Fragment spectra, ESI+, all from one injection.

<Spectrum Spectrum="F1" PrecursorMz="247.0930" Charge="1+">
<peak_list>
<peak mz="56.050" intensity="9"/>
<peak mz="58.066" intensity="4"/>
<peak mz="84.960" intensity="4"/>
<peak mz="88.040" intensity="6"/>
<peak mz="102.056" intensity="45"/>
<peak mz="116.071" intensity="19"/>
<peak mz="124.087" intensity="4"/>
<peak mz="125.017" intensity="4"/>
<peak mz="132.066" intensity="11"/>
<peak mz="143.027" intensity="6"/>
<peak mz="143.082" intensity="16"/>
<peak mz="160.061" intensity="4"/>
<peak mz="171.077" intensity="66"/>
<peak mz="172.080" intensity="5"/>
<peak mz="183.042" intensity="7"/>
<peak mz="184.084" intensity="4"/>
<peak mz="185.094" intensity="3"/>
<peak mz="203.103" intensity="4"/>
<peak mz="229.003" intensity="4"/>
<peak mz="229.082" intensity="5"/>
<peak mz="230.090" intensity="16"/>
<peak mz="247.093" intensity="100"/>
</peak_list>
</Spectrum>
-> Best ion formula, uncertain: C9H15N2O6+. Confidence 0.53. RT 94 s.
Fragment ions: 56.050 C3H6N+ (loss of C6H9NO6); 58.066 C3H8N+ (loss of C6H7NO6); 88.040 C3H6NO2+ (loss of C6H9NO4); 102.056 C4H8NO2+ (loss of C5H7NO4); 116.071 C5H10NO2+ (loss of C4H5NO4); 132.066 C5H10NO3+ (loss of C4H5NO3); 143.082 C6H11N2O2+ (loss of C3H4O4); 160.061 C6H10NO4+ (loss of C3H5NO2); 171.077 C7H11N2O3+ (loss of C2H4O3); 183.042 C7H7N2O4+ (loss of C2H8O2); 185.094 C8H13N2O3+ (loss of CH2O3); 203.103 C8H15N2O4+ (loss of CO2); 229.082 C9H13N2O5+ (loss of H2O); 247.093 C9H15N2O6+ (precursor)

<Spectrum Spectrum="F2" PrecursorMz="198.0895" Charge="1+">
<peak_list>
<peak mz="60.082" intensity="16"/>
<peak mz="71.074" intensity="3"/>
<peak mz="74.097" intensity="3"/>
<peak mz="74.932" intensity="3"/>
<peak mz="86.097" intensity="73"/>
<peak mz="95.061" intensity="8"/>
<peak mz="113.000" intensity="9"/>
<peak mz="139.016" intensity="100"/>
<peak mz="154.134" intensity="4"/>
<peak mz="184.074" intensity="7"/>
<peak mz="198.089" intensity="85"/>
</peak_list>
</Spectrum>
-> Level 3: related to the [M+H]+ ion of Phosphocholine, C[N+](C)(C)CCOP(=O)([O-])O, with +CH2 (+14.0157 Da). So [M+H]+ of C6H16NO4P. Treat the relationship as a lead only. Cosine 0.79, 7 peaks. RT 99 s.
Fragment ions: 60.082 C3H10N+ (loss of C3H7O4P); 74.097 C4H12N+ (loss of C2H5O4P); 86.097 C5H12N+ (loss of CH5O4P); 113.000 CH6O4P+ (loss of C5H11N); 139.016 C3H8O4P+ (loss of C3H9N); 198.089 C6H17NO4P+ (precursor)

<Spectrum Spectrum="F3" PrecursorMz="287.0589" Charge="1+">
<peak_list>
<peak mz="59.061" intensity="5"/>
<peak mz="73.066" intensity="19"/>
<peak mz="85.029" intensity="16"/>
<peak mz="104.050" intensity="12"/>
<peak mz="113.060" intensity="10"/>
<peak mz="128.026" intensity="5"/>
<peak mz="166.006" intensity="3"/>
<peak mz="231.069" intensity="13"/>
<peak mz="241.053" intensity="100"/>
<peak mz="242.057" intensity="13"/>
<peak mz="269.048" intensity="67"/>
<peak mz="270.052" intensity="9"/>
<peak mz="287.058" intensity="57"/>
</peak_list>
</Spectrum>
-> Formula C15H11ClN2O2, ion [M+H]+. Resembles Oxazepam (O=C1Nc2ccc(Cl)cc2C(c2ccccc2)=NC1O) but not peak for peak; possibly an isomer. Class: Benzodiazepines. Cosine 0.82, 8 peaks. RT 119 s.
Fragment ions: 104.050 C7H6N+ (loss of C8H6ClNO2); 128.026 C6H7ClN+ (loss of C9H5NO2); 166.006 C8H5ClNO+ (loss of C7H7NO); 231.069 C13H12ClN2+ (loss of C2O2); 241.053 C14H10ClN2+ (loss of CH2O2); 269.048 C15H10ClN2O+ (loss of H2O); 287.058 C15H12ClN2O2+ (precursor)

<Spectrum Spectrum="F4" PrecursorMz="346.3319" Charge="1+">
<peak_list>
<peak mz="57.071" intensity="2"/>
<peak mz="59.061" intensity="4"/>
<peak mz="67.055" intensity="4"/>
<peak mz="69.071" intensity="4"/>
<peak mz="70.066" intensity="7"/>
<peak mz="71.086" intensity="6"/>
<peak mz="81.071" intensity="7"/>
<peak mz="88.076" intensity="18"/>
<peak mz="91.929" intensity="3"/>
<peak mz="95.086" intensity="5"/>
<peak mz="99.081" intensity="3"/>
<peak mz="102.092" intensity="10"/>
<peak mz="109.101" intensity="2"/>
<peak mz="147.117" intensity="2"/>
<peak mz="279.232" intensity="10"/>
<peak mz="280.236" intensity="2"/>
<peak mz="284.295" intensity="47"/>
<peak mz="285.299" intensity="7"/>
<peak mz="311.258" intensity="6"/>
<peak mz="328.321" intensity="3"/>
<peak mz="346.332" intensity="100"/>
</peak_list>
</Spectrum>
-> Ion formula C20H44NO3+; adduct and structure open. Confidence 1.00. RT 167 s.
Fragment ions: 57.071 C4H9+; 67.055 C5H7+; 69.071 C5H9+; 70.066 C4H8N+; 71.086 C5H11+; 81.071 C6H9+; 88.076 C4H10NO+; 95.086 C7H11+; 99.081 C6H11O+; 102.092 C5H12NO+; 109.101 C8H13+; 147.117 C11H15+ (loss of C9H29NO3); 284.295 C18H38NO+ (loss of C2H6O2); 328.321 C20H42NO2+ (loss of H2O); 346.332 C20H44NO3+ (precursor)
Chance of each structure for C20H43NO3 [M+H]+: 2-[2-(2-hydroxyethoxy)ethyl-tetradecylamino]ethanol, CCCCCCCCCCCCCCN(CCO)CCOCCO, p=0.53; something else, p=0.47

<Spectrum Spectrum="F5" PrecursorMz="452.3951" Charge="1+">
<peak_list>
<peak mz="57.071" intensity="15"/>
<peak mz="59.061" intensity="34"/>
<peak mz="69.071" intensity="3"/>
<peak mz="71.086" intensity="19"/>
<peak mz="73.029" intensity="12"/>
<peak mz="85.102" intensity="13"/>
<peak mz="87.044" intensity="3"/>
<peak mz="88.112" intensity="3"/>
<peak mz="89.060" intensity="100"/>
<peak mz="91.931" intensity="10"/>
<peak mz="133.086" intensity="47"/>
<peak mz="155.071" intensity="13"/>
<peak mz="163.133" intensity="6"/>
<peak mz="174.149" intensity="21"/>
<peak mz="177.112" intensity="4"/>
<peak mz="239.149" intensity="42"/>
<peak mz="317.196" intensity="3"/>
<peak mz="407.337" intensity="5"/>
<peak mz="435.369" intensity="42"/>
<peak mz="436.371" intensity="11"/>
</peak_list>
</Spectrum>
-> Ion formula C24H54NO6+; adduct and structure open. Class: Organooxygen compounds. Confidence 1.00. RT 306 s.
Fragment ions: 57.071 C4H9+; 71.086 C5H11+; 73.029 C3H5O2+; 85.102 C6H13+; 155.071 C8H11O3+; 163.133 C8H19O3+; 174.149 C9H20NO2+; 239.149 C10H23O6+; 407.337 C22H47O6+ (loss of C2H7N); 435.369 C24H51O6+ (loss of NH3)

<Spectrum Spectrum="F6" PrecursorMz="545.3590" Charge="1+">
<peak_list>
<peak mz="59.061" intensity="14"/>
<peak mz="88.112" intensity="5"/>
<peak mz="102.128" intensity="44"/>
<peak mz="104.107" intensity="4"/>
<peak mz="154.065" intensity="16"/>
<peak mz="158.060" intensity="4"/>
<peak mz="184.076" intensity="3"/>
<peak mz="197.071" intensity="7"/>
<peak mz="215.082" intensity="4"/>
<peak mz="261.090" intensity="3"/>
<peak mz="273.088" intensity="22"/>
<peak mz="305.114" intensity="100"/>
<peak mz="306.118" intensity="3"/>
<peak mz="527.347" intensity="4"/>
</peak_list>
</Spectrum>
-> Best formula C31H48N2O6 as [M+H]+; not identified further. RT 383 s.
Fragment ions: 59.061 C2H7N2+; 88.112 C5H14N+; 102.128 C6H16N+; 154.065 C11H8N+; 197.071 C12H9N2O+; 215.082 C12H11N2O2+; 273.088 C14H13N2O4+; 305.114 C15H17N2O5+

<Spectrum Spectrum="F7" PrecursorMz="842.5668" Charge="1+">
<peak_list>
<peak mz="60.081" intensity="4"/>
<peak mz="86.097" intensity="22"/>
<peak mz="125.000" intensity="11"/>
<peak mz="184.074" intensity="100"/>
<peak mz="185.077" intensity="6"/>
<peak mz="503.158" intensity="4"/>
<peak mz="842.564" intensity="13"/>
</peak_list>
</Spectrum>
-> The ion is best explained as C49H81NO8P+. RT 602 s.
Fragment ions: 86.097 C5H12N+; 125.000 C2H6O4P+; 842.564 C49H81NO8P+ (precursor)

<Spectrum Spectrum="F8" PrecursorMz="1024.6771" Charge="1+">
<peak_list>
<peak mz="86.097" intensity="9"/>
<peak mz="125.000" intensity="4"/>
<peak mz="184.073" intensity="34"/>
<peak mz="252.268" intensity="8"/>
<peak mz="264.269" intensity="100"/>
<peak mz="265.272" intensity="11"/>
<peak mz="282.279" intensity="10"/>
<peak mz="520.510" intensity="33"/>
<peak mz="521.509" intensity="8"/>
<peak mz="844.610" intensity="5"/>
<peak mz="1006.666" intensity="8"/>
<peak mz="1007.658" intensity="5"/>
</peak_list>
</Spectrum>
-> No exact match. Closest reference: Hex2Cer 34:1;O2 ([M+H]+ 862.6250), shifted by +162.0528 (+C6H10O5). Formula C52H97NO18, [M+H]+. The formula is firmer than the structure. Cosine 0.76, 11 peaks. RT 700 s.
Fragment ions: 252.268 C17H34N+; 264.269 C18H34N+; 282.279 C18H36NO+; 1006.666 C52H96NO17+ (loss of H2O)

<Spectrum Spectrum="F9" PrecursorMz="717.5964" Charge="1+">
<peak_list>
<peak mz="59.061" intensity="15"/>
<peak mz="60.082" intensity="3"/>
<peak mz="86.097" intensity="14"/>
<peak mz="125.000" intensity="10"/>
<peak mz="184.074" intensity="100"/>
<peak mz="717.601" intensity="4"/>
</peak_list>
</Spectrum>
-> C40H81N2O6P, [M+H]+: SM 35:1;O2 or an isomer (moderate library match). Belongs to sphingomyelin. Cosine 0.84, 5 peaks. RT 764 s.
Fragment ions: 125.000 C2H6O4P+; 717.601 C40H82N2O6P+ (precursor)

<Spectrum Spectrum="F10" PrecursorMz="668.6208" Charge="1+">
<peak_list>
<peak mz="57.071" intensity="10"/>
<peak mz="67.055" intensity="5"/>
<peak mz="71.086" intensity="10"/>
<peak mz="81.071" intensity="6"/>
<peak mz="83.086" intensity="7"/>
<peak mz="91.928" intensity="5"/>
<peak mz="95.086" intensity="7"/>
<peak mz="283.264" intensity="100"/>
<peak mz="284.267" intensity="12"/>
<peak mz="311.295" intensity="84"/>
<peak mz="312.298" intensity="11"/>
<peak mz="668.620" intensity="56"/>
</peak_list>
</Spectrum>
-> Best ion formula, uncertain: C41H82NO5+. RT 786 s.
Fragment ions: 57.071 C4H9+; 67.055 C5H7+; 71.086 C5H11+; 81.071 C6H9+; 83.086 C6H11+; 95.086 C7H11+; 283.264 C18H35O2+; 311.295 C20H39O2+; 668.620 C41H82NO5+ (precursor)

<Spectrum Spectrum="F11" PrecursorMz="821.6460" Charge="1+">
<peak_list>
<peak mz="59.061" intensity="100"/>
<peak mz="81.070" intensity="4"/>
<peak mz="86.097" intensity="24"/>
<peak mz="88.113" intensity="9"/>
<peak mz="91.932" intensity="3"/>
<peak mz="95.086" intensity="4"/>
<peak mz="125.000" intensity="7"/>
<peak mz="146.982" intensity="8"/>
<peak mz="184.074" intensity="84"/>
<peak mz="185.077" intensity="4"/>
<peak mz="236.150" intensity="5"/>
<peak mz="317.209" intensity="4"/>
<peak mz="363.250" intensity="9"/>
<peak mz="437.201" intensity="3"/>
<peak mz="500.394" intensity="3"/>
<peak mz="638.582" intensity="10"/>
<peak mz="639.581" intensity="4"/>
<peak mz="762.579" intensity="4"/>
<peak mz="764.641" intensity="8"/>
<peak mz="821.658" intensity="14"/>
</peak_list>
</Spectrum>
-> Likely formula C46H91N2O6P ([M+Na]+, ion C46H91N2NaO6P+). Confidence 0.90. RT 842 s.
Fragment ions: 59.061 C2H7N2+; 86.097 C5H12N+; 88.113 C5H14N+; 95.086 C7H11+; 762.579 C43H82NNaO6P+ (loss of C3H9N); 764.641 C46H87NO5P+ (loss of H4NNaO); 821.658 C46H91N2NaO6P+ (precursor)

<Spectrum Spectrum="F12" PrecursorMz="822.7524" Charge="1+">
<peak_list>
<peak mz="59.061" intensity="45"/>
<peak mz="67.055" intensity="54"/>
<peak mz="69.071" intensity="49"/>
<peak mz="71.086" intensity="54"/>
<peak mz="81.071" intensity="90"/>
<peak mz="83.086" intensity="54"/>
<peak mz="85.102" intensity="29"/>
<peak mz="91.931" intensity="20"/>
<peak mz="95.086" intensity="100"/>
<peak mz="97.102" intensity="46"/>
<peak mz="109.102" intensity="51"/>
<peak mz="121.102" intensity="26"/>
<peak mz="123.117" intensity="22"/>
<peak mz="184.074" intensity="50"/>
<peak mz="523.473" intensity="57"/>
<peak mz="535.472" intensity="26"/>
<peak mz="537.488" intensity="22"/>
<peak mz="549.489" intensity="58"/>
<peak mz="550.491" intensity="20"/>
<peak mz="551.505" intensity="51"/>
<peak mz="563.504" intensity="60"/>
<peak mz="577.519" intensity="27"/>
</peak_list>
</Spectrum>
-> The ion is best explained as C51H100NO6+. RT 983 s.
Fragment ions: 67.055 C5H7+; 69.071 C5H9+; 71.086 C5H11+; 81.071 C6H9+; 83.086 C6H11+; 85.102 C6H13+; 95.086 C7H11+; 97.102 C7H13+; 109.102 C8H13+; 121.102 C9H13+; 123.117 C9H15+; 523.473 C33H63O4+; 535.472 C34H63O4+; 537.488 C34H65O4+; 549.489 C35H65O4+; 551.505 C35H67O4+; 563.504 C36H67O4+; 577.519 C37H69O4+

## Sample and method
Species: Homo sapiens
MS platform: Q-Exactive
Preparation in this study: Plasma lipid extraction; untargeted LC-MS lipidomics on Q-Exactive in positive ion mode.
Clinical group: normal control
Method: positive mode LC-MS, Q-Exactive
Material: plasma
Data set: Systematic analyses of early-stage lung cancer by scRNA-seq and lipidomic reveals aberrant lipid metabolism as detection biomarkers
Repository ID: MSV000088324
